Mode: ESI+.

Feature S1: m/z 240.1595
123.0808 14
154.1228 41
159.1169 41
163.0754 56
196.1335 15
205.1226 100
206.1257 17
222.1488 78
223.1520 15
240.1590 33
The ion is C13H22NO3+. Estimated probability 1.00. Observed at 201 s.
Annotated peaks: 123.0808 = C8H11O+ | 154.1228 = C9H16NO+ (C4H6O2 lost) | 159.1169 = C12H15+ (CH7NO3 lost) | 163.0754 = C10H11O2+ (C3H11NO lost) | 196.1335 = C11H18NO2+ (C2H4O lost) | 205.1226 = C13H17O2+ (H2O + NH3 lost) | 222.1488 = C13H20NO2+ (H2O lost) | 240.1590 = C13H22NO3+ precursor

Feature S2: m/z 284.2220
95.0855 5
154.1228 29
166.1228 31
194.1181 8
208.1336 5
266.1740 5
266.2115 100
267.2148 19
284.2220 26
The ion is C16H30NO3+. Estimated probability 0.99. Observed at 204 s.
Annotated peaks: 95.0855 = C7H11+ | 154.1228 = C9H16NO+ | 166.1228 = C10H16NO+ | 266.2115 = C16H28NO2+ (H2O lost) | 284.2220 = C16H30NO3+ precursor

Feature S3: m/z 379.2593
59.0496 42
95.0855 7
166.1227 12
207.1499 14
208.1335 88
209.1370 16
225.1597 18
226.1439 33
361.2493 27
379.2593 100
Likely formula C21H34N2O4 ([M+H]+, ion C21H35N2O4+). Estimated probability 0.72. Observed at 204 s.
Annotated peaks: 59.0496 = C3H7O+ | 95.0855 = C7H11+ | 166.1227 = C10H16NO+ | 207.1499 = C12H19N2O+ | 208.1335 = C12H18NO2+ | 225.1597 = C12H21N2O2+ | 226.1439 = C12H20NO3+ | 361.2493 = C21H33N2O3+ (H2O lost) | 379.2593 = C21H35N2O4+ precursor

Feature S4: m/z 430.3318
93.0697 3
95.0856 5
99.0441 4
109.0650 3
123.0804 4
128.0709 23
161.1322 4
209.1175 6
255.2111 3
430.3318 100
Ion formula probably C27H44NO3+. Estimated probability 0.90. Observed at 204 s.
Annotated peaks: 93.0697 = C7H9+ | 95.0856 = C7H11+ | 99.0441 = C5H7O2+ | 109.0650 = C7H9O+ | 123.0804 = C8H11O+ | 128.0709 = C6H10NO2+ | 161.1322 = C12H17+ | 209.1175 = C12H17O3+ | 255.2111 = C19H27+ | 430.3318 = C27H44NO3+ precursor

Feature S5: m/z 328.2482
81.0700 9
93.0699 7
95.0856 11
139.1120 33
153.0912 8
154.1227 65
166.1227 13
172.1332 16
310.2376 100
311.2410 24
Likely formula C18H33NO4 ([M+H]+, ion C18H34NO4+). Estimated probability 0.80. Observed at 205 s.
Annotated peaks: 81.0700 = C6H9+ | 93.0699 = C7H9+ | 95.0856 = C7H11+ | 139.1120 = C9H15O+ | 153.0912 = C9H13O2+ | 154.1227 = C9H16NO+ | 166.1227 = C10H16NO+ | 172.1332 = C9H18NO2+ | 310.2376 = C18H32NO3+ (H2O lost)

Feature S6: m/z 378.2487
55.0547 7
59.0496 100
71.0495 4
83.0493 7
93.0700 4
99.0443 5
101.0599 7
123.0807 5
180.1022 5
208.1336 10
Likely formula C18H32O7 ([M+NH4]+, ion C18H36NO7+). Estimated probability 0.96. Observed at 206 s.
Annotated peaks: 55.0547 = C4H7+ | 59.0496 = C3H7O+ | 71.0495 = C4H7O+ | 83.0493 = C5H7O+ | 93.0700 = C7H9+ | 99.0443 = C5H7O2+ | 101.0599 = C5H9O2+ | 123.0807 = C8H11O+ | 180.1022 = C10H14NO2+

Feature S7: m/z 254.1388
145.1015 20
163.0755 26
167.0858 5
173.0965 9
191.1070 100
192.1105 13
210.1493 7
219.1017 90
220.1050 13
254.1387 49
[M+NH4]+ of C13H16O4: Ibuprofen carboxy acid, CC(Cc1ccc(C(C)C(=O)O)cc1)C(=O)O. Estimated probability 0.92. Observed at 209 s.
Annotated peaks: 145.1015 = C11H13+ | 163.0755 = C10H11O2+ (C3H9NO2 lost) | 173.0965 = C12H13O+ (CH7NO3 lost) | 191.1070 = C12H15O2+ (CH5NO2 lost) | 210.1493 = C12H20NO2+ (CO2 lost) | 219.1017 = C13H15O3+ (H2O + NH3 lost) | 254.1387 = C13H20NO4+ precursor
Structure candidates for C13H16O4 [M+NH4]+, most likely first: 0.92 Ibuprofen carboxy acid, CC(Cc1ccc(C(C)C(=O)O)cc1)C(=O)O | 0.08 not listed

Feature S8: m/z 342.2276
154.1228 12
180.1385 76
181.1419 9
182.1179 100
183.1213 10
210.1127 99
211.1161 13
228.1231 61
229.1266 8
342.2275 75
Likely formula C18H31NO5 ([M+H]+, ion C18H32NO5+). Estimated probability 0.86. Observed at 209 s.
Annotated peaks: 154.1228 = C9H16NO+ | 180.1385 = C11H18NO+ | 182.1179 = C10H16NO2+ | 210.1127 = C11H16NO3+ | 228.1231 = C11H18NO4+ | 342.2275 = C18H32NO5+ precursor

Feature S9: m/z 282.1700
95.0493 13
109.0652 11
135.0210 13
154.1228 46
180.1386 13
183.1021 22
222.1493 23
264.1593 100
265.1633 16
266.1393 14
The ion is C15H24NO4+. Estimated probability 0.99. Observed at 210 s.
Annotated peaks: 95.0493 = C6H7O+ | 109.0652 = C7H9O+ | 154.1228 = C9H16NO+ | 180.1386 = C11H18NO+ | 183.1021 = C10H15O3+ (C5H9NO lost) | 222.1493 = C13H20NO2+ (C2H4O2 lost) | 264.1593 = C15H22NO3+ (H2O lost) | 266.1393 = C14H20NO4+ (CH4 lost)

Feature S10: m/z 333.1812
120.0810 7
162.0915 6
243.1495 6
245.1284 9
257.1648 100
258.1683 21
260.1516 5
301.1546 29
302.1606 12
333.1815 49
Likely formula C18H24N2O4 ([M+H]+, ion C18H25N2O4+). Estimated probability 0.97. Observed at 210 s.
Annotated peaks: 120.0810 = C8H10N+ | 162.0915 = C10H12NO+ | 243.1495 = C15H19N2O+ (C3H6O3 lost) | 245.1284 = C14H17N2O2+ (C4H8O2 lost) | 257.1648 = C16H21N2O+ (C2H4O3 lost) | 301.1546 = C17H21N2O3+ (CH4O lost) | 333.1815 = C18H25N2O4+ precursor

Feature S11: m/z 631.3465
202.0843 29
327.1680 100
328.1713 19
No confident match or formula. Observed at 212 s.

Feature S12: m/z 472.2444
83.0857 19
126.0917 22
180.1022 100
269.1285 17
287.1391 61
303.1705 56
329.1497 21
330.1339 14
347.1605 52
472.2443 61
The ion is C25H34N3O6+. Estimated probability 0.95. Observed at 214 s.
Annotated peaks: 83.0857 = C6H11+ | 126.0917 = C7H12NO+ | 180.1022 = C10H14NO2+ | 269.1285 = C16H17N2O2+ | 287.1391 = C16H19N2O3+ | 303.1705 = C17H23N2O3+ | 329.1497 = C18H21N2O4+ | 330.1339 = C18H20NO5+ | 347.1605 = C18H23N2O5+ | 472.2443 = C25H34N3O6+ precursor
